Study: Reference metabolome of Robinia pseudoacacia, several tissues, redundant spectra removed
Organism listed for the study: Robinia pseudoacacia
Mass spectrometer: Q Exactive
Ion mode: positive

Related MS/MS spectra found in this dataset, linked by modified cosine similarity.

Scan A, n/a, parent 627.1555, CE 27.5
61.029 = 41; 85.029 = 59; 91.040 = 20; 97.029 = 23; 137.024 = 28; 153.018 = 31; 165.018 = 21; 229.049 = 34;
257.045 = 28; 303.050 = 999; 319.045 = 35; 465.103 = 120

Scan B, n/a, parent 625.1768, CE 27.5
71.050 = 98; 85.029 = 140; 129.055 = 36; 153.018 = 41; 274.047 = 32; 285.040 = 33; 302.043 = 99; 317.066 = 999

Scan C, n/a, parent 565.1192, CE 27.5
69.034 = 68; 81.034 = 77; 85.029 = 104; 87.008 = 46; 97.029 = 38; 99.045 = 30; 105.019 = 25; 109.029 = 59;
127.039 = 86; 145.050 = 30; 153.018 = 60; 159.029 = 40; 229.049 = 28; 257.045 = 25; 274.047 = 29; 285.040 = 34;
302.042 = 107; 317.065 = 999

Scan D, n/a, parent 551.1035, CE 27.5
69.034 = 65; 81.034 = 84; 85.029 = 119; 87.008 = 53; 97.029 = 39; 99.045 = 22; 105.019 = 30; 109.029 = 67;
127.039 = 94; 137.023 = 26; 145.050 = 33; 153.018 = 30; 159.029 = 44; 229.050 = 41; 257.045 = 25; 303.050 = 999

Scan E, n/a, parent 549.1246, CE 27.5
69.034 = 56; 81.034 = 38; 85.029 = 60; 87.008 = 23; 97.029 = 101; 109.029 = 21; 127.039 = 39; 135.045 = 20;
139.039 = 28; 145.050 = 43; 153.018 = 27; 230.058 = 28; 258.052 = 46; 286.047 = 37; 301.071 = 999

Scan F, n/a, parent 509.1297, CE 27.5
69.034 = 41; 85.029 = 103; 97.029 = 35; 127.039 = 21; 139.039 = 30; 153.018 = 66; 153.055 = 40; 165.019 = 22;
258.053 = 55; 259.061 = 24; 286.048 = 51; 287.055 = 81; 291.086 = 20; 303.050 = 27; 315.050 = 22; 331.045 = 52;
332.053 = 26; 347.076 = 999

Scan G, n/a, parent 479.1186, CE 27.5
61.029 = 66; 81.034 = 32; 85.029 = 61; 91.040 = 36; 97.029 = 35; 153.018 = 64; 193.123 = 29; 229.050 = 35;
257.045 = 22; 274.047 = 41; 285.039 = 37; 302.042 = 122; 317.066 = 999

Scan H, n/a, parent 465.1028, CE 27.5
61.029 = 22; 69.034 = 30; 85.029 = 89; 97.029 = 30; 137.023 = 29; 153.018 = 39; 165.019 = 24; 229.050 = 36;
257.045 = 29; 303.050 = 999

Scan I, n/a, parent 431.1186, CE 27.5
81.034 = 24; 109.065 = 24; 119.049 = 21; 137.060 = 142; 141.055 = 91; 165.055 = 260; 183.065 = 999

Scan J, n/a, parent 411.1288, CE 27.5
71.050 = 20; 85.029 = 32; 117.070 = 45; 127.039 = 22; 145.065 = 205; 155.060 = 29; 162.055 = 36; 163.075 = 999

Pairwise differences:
H to A: +162.053, +C6H10O5
D to A: +76.052, +C3H8O2
H to G: +14.016, +CH2
H to F: +44.027, +C2H4O
D to C: +14.016, +CH2
E to D: +1.979, +O -CH2
J to D: +139.975, +C5O5
I to D: +119.985, +C6O3
G to B: +146.058, +C6H10O4

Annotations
A: Quercetin 3-O-sophoroside, O=c1c(OC2OC(CO)C(O)C(O)C2OC2OC(CO)C(O)C(O)C2O)c(-c2ccc(O)c(O)c2)oc2cc(O)cc(O)c12 or a close isomer (C27H30O17, [M+H]+).
H: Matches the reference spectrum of Hyperoside. Formula C21H20O12, ion [M+H]+, structure O=c1c(OC2OC(CO)C(O)C(O)C2O)c(-c2ccc(O)c(O)c2)oc2cc(O)cc(O)c12. Ambiguous: Isoquercitroside (O=c1c(OC2OC(C(O)CO)C(O)C2O)c(-c2ccc(O)c(O)c2)oc2cc(O)cc(O)c12) fits too.
D: [M+H]+ of Quercetin 3-O-malonylglucoside (C24H22O15); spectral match. O=C(O)CC(=O)OCC1OC(Oc2c(-c3ccc(O)c(O)c3)oc3cc(O)cc(O)c3c2=O)C(O)C(O)C1O Isomers are not excluded.
G: Level 2: Isorhamnetin-3-O-glucoside | C22H22O12 | [M+H]+ | COc1cc(-c2oc3cc(O)cc(O)c3c(=O)c2OC2OC(CO)C(O)C(O)C2O)ccc1O Regioisomers cannot be ruled out by MS2.
F: C23H25O13+; most likely C23H24O13 as [M+H]+. No structure assigned.
C: Isorhamnetin 3-(6''-malonylglucoside), COc1cc(-c2oc3cc(O)cc(O)c3c(=O)c2OC2OC(COC(=O)CC(=O)O)C(O)C(O)C2O)ccc1O or a close isomer (C25H24O15, [M+H]+).
E: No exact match. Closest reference: Quercetin 3-O-malonylglucoside, O=C(O)CC(=O)OCC1OC(Oc2c(-c3ccc(O)c(O)c3)oc3cc(O)cc(O)c3c2=O)C(O)C(O)C1O ([M+H]+ 551.1031), shifted by -1.9793 (+CH2 -O). So [M+H]+ of C25H24O14. The formula is firmer than the structure.
J: Ion formula C19H23O10+; adduct and structure open.
I: Ion formula C18H23O12+; adduct and structure open.
B: Ion formula C28H33O16+; adduct and structure open. Likely class: Flavonoids.
